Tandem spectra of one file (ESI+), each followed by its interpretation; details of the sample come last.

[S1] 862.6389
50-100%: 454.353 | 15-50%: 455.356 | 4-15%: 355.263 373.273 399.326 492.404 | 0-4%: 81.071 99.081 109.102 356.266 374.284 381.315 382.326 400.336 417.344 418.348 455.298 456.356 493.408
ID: Not annotated. Retention time: 4.3 min.

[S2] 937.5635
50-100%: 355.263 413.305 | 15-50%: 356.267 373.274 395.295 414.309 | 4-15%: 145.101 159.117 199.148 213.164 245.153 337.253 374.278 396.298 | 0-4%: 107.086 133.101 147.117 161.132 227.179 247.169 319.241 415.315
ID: Unknown. Retention time: 4.4 min.

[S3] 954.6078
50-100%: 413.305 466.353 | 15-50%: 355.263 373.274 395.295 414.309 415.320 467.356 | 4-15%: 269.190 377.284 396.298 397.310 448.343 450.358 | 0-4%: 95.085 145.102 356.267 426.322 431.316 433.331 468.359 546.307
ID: Not annotated. Retention time: 4.4 min.

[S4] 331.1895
50-100%: 203.107 [C13H15O2+] 331.189 [C20H27O4+ (precursor)] | 15-50%: 81.070 [C6H9+] 95.086 [C7H11+] 107.087 109.101 [C8H13+] 126.024 137.060 [C8H9O2+] 218.154 267.174 [C19H23O+] 269.189 [C19H25O+] 285.184 [C19H25O2+] 287.200 [C19H27O2+] 315.195 | 4-15%: 67.055 [C5H7+] 93.070 [C7H9+] 105.070 [C8H9+] 119.086 [C9H11+] 121.101 [C9H13+] 133.103 147.117 [C11H15+] 167.070 [C9H11O3+]
ID: The ion is C20H27O4+. (p = 0.99). Retention time: 4.4 min.

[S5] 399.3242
50-100%: 81.070 [C6H9+] 95.086 [C7H11+] 107.086 [C8H11+] 109.101 [C8H13+] 133.101 [C10H13+] 145.101 [C11H13+] 147.117 [C11H15+] 159.117 [C12H15+] 161.133 [C12H17+] 381.315 [C27H41O+] 399.326 [C27H43O2+ (precursor)] | 15-50%: 67.055 [C5H7+] 69.070 [C5H9+] 93.070 [C7H9+] 105.070 [C8H9+] 119.086 [C9H11+] 121.101 [C9H13+] 131.086 [C10H11+] 135.117 [C10H15+] 149.133 [C11H17+] 173.133 [C13H17+] 382.319
ID: The ion is C27H43O2+. Likely class: Steroids and steroid derivatives. (p = 1.00). Retention time: 4.4 min.

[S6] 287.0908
50-100%: 147.044 [C9H7O2+] 167.034 [C8H7O4+] 287.091 [C16H15O5+ (precursor)] | 4-15%: 119.049 [C8H7O+] 148.048 168.037 185.045 | 0-4%: 81.070 91.054 [C7H7+ benzyl/tropylium] 95.086 107.049 [C7H7O+] 123.044 [C7H7O2+] 165.055 [C9H9O3+] 189.055 193.050
ID: Neutral formula C16H14O5 ([M+H]+); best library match Sakuranetin, SMILES COc1cc(O)c2c(c1)OC(c1ccc(O)cc1)CC2=O. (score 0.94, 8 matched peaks). Retention time: 4.4 min.

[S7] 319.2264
50-100%: 255.210 [C19H27+] 273.221 [C19H29O+] | 15-50%: 109.101 [C8H13+] 123.117 [C9H15+] 133.101 [C10H13+] 147.117 [C11H15+] 151.112 [C10H15O+] 193.123 [C12H17O2+] 199.148 [C15H19+] 256.214 274.224 301.215 [C20H29O2+] | 4-15%: 69.070 [C5H9+] 81.070 [C6H9+] 95.086 [C7H11+] 107.086 [C8H11+] 121.101 [C9H13+] 149.096 [C10H13O+] 159.117 [C12H15+] 163.112 [C11H15O+] 173.133 [C13H17+] 302.218
ID: The ion is C20H31O3+. (p = 1.00). Retention time: 4.5 min.

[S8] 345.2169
50-100%: 285.196 [C18H25N2O+] 345.217 [C20H29N2O3+ (precursor)] | 15-50%: 146.060 [C9H8NO+] 147.055 [C8H7N2O+] 219.077 [C11H11N2O3+] 284.200 [C19H26NO+] 286.199 | 4-15%: 161.071 [C9H9N2O+] 162.055 [C9H8NO2+] 172.039 [C10H6NO2+] 205.061 [C10H9N2O3+] 206.069 [C10H10N2O3+•] 207.076 [C10H11N2O3+] 216.065 [C12H10NO3+] | 0-4%: 81.070 95.085 109.101 123.055 184.076 187.087 299.212 327.205
ID: Ion C20H29N2O3+, likely [M+H]+ of C20H28N2O3; structure open. (p = 0.86). Retention time: 4.5 min.

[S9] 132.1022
50-100%: 86.097 [C5H12N+] | 4-15%: 69.070 [C5H9+] 87.100 88.004 89.002 97.010 98.007 122.019 | 0-4%: 62.929 87.095 88.023 99.005 105.070 115.964 117.960 121.966 123.965 132.102 [C6H14NO2+ (precursor)]
ID: Ion C6H14NO2+, likely [M+H]+ of C6H13NO2; structure open. (p = 0.99). Retention time: 4.5 min.
Ranked candidates for C6H13NO2 [M+H]+: Leucine, CC(C)CC(N)C(=O)O (13%); Isoleucine, CCC(C)C(N)C(=O)O (6%); Norleucine, CCCCC(N)C(=O)O (4%); not listed (77%)

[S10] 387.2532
50-100%: 369.242 [C24H33O3+] | 15-50%: 155.086 [C12H11+] 173.096 [C12H13O+] 183.117 [C14H15+] 311.200 [C21H27O2+] 353.247 370.246 387.253 [C24H35O4+ (precursor)] | 4-15%: 81.070 [C6H9+] 95.086 [C7H11+] 97.065 [C6H9O+] 109.101 [C8H13+] 145.101 [C11H13+] 157.101 [C12H13+] 159.117 [C12H15+] 197.133 [C15H17+] 210.140 [C16H18+•] 211.148 [C16H19+] 312.204 335.237 351.232 [C24H31O2+] 371.256
ID: The ion is C24H35O4+. Likely class: Steroids and steroid derivatives. (p = 1.00). Retention time: 4.5 min.
Ranked candidates: 12alpha-hydroxy-3-oxochola-4,6-dien-24-oate, CC(CCC(=O)O)C1CCC2C3C=CC4=CC(=O)CCC4(C)C3CC(O)C12C as [M+H]+ (30%); 7alpha,12alpha-dihydroxy-3-oxochol-4-en-24-oate, CC(CCC(=O)O)C1CCC2C3C(O)CC4=CC(=O)CCC4(C)C3CC(O)C12C as [M+H-H2O]+ (5%); not listed (65%)

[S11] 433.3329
50-100%: 81.070 [C6H9+] 95.086 [C7H11+] 109.101 [C8H13+] 161.133 [C12H17+] 397.311 [C27H41O2+] 415.322 [C27H43O3+] | 15-50%: 93.070 [C7H9+] 107.086 [C8H11+] 119.086 [C9H11+] 121.101 [C9H13+] 126.022 133.102 [C10H13+] 135.117 [C10H15+] 145.101 [C11H13+] 147.117 [C11H15+] 149.133 [C11H17+] 159.117 [C12H15+] 175.149 [C13H19+] 201.167 203.180 [C15H23+] 215.180 [C16H23+] 416.325
ID: The ion is C27H45O4+. Likely class: Steroids and steroid derivatives. (p = 1.00). Retention time: 4.5 min.

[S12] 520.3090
50-100%: 126.022 [C2H8NO3S+] 180.102 [C10H14NO2+] 520.310 [C29H46NO5S+ (precursor)] | 15-50%: 81.070 [C6H9+] 95.086 [C7H11+] 104.107 [C5H14NO+] 107.086 [C8H11+] 109.102 [C8H13+] 121.101 [C9H13+] 133.101 [C10H13+] 135.117 [C10H15+] 145.101 [C11H13+] 147.117 [C11H15+] 148.004 159.117 [C12H15+] 161.133 [C12H17+] 184.074 [C9H12O4+•] | 4-15%: 93.071 [C7H9+] 97.102 [C7H13+] 123.117 [C9H15+] 173.135 [C10H21S+] 395.296
ID: Level 4: C29H46NO5S+. Retention time: 4.5 min.

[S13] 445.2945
50-100%: 427.285 [C27H39O4+] | 15-50%: 95.086 [C7H11+] 133.065 [C9H9O+] 145.102 [C11H13+] 155.086 [C12H11+] 173.096 [C12H13O+] 183.117 [C14H15+] 209.136 369.243 [C24H33O3+] 428.288 445.298 [C27H41O5+ (precursor)] | 4-15%: 81.070 [C6H9+] 107.086 [C8H11+] 109.103 119.087 121.101 [C9H13+] 157.101 [C12H13+] 159.119 195.117 [C15H15+] 210.143 211.148 [C16H19+] 391.264 [C27H35O2+]
ID: The ion is C27H41O5+. Likely class: Steroids and steroid derivatives. (p = 1.00). Retention time: 4.6 min.

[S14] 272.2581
50-100%: 254.248 [C16H32NO+] | 15-50%: 224.237 [C15H30N+] 255.251 | 4-15%: 55.055 [C4H7+] 56.050 [C3H6N+] 57.070 [C4H9+] 67.055 [C5H7+] 69.070 [C5H9+] 79.054 [C6H7+] 81.070 [C6H9+] 83.086 [C6H11+] 93.070 [C7H9+] 95.086 [C7H11+] 97.101 [C7H13+] 109.101 [C8H13+] 236.237 [C16H30N+] 254.223 | 0-4%: 82.065 [C5H8N+] 107.086 [C8H11+] 121.102 [C9H13+] 225.241 254.211
ID: Level 3: related to SPB 17:1;O2, with -CH2 (-14.0157 Da). Ion C16H34NO2+, neutral C16H33NO2. Probably one CH2 fewer (demethylated form or lower homolog); the site is not known. Treat the relationship as a lead only. Retention time: 4.6 min.

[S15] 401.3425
50-100%: 81.070 [C6H9+] 95.086 [C7H11+] 126.022 277.216 [C18H29O2+] 383.331 [C27H43O+] | 15-50%: 67.055 [C5H7+] 69.070 [C5H9+] 83.086 [C6H11+] 93.070 [C7H9+] 107.086 [C8H11+] 109.101 [C8H13+] 119.086 [C9H11+] 121.101 [C9H13+] 133.102 [C10H13+] 135.117 [C10H15+] 145.101 [C11H13+] 147.117 [C11H15+] 149.133 [C11H17+] 159.117 [C12H15+] 161.133 [C12H17+] 384.334 401.342 [C27H45O2+ (precursor)]
ID: The ion is C27H45O2+. (p = 1.00). Retention time: 4.6 min.

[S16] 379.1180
50-100%: 107.049 [C7H7O+] 165.018 [C8H5O4+] 183.029 [C8H7O5+] 273.075 [C15H13O5+] 285.075 [C16H13O5+] | 15-50%: 139.039 [C7H7O3+] 181.050 [C9H9O4+] 286.079 287.091 [C16H15O5+] | 4-15%: 121.065 [C8H9O+] 147.045 [C9H7O2+] 153.018 [C7H5O4+] 163.038 [C9H7O3+] 166.022 169.050 [C8H9O4+] 184.032 191.034 [C10H7O4+] 193.050 [C10H9O4+] 274.079 275.091 [C15H15O5+] | 0-4%: 81.070 95.085
ID: Ion C22H19O6+, likely [M+H]+ of C22H18O6; structure open. Likely class: Diarylheptanoids. (p = 0.96). Retention time: 4.6 min.
Ranked candidates for C22H18O6 [M+H]+: Phelligrin A, O=C1CC(c2ccc(O)cc2)Oc2cc(O)c(Cc3ccccc3O)c(O)c21 (13%); O=C1CC(c2ccc(O)cc2)Oc2c(Cc3ccccc3O)c(O)cc(O)c21 (in silico) (4%); not listed (83%)

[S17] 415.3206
50-100%: 397.310 [C27H41O2+] 415.321 [C27H43O3+ (precursor)] | 15-50%: 81.070 [C6H9+] 93.070 [C7H9+] 95.086 [C7H11+] 97.101 [C7H13+] 105.070 [C8H9+] 107.086 [C8H11+] 109.101 [C8H13+] 119.086 [C9H11+] 121.101 [C9H13+] 133.101 [C10H13+] 135.117 [C10H15+] 145.101 [C11H13+] 147.117 [C11H15+] 159.117 [C12H15+] 161.133 [C12H17+] 173.133 [C13H17+] 213.164 [C16H21+] 215.180 [C16H23+] 289.216 [C19H29O2+] 398.314
ID: The ion is C27H43O3+. (p = 1.00). Retention time: 4.6 min.

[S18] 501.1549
50-100%: 107.049 [C7H7O+] | 15-50%: 195.029 [C9H7O5+] 313.070 [C17H13O6+] 395.113 [C22H19O7+] 407.113 [C23H19O7+] | 4-15%: 108.053 123.044 [C7H7O2+] 139.039 [C7H7O3+] 151.039 [C8H7O3+] 165.018 [C8H5O4+] 177.018 [C9H5O4+] 183.029 [C8H7O5+] 191.034 [C10H7O4+] 243.065 [C14H11O4+] 255.065 [C15H11O4+] 259.060 [C14H11O5+] 271.060 [C15H11O5+] 289.070 [C15H13O6+] 301.070 [C16H13O6+] 314.073 396.116 408.116
ID: Ion C29H25O8+, likely [M+H]+ of C29H24O8; structure open. (p = 0.97). Retention time: 4.7 min.
Ranked candidates for C29H24O8 [M+H]+: gericudranin D, O=C1c2c(O)c(Cc3ccc(O)cc3)c(O)c(Cc3ccc(O)cc3)c2OC(c2ccc(O)cc2)C1O (13%); not listed (87%)

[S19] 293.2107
50-100%: 71.086 [C5H11+] 81.070 [C6H9+] 83.086 [C6H11+] 93.070 [C7H9+] 95.086 [C7H11+] 99.081 [C6H11O+] 107.086 [C8H11+] 109.101 [C8H13+] 133.101 [C10H13+] 151.112 [C10H15O+] 165.091 [C10H13O2+] 277.217 293.211 [C18H29O3+ (precursor)] | 15-50%: 55.055 [C4H7+] 67.055 [C5H7+] 69.070 [C5H9+] 95.049 [C6H7O+] 119.086 [C9H11+] 121.101 [C9H13+] 123.081 [C8H11O+] 135.117 [C10H15+] 275.204
ID: The ion is C18H29O3+. (p = 1.00). Retention time: 4.7 min.

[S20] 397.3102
50-100%: 81.070 [C6H9+] 95.086 [C7H11+] 145.101 [C11H13+] 159.117 [C12H15+] 397.310 [C27H41O2+ (precursor)] | 15-50%: 93.070 [C7H9+] 97.101 [C7H13+] 105.070 [C8H9+] 107.086 [C8H11+] 109.101 [C8H13+] 119.086 [C9H11+] 121.101 [C9H13+] 131.086 [C10H11+] 133.101 [C10H13+] 135.117 [C10H15+] 147.117 [C11H15+] 161.133 [C12H17+] 173.133 [C13H17+] 175.148 [C13H19+] 199.149 [C15H19+] 213.164 [C16H21+] 357.279 [C24H37O2+]
ID: The ion is C27H41O2+. Likely class: Steroids and steroid derivatives. (p = 1.00). Retention time: 4.7 min.

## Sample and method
Organism: Mus musculus
Instrument: Q-Exactive
Preparation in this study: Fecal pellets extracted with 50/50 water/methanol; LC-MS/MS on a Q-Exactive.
This injection: extract: 50/50 water/methanol; genotype: LDLR knockout; material: feces; dose: 4 weeks; latitude and longitude as deposited: 32.84 N, 117.26 W; time: collection 5; medium: high-fat diet; treatment: intermittent hypoxia (IHH); setting: In chamber; cage: 10
Project: Mouse Fecal Metabolites
Accession: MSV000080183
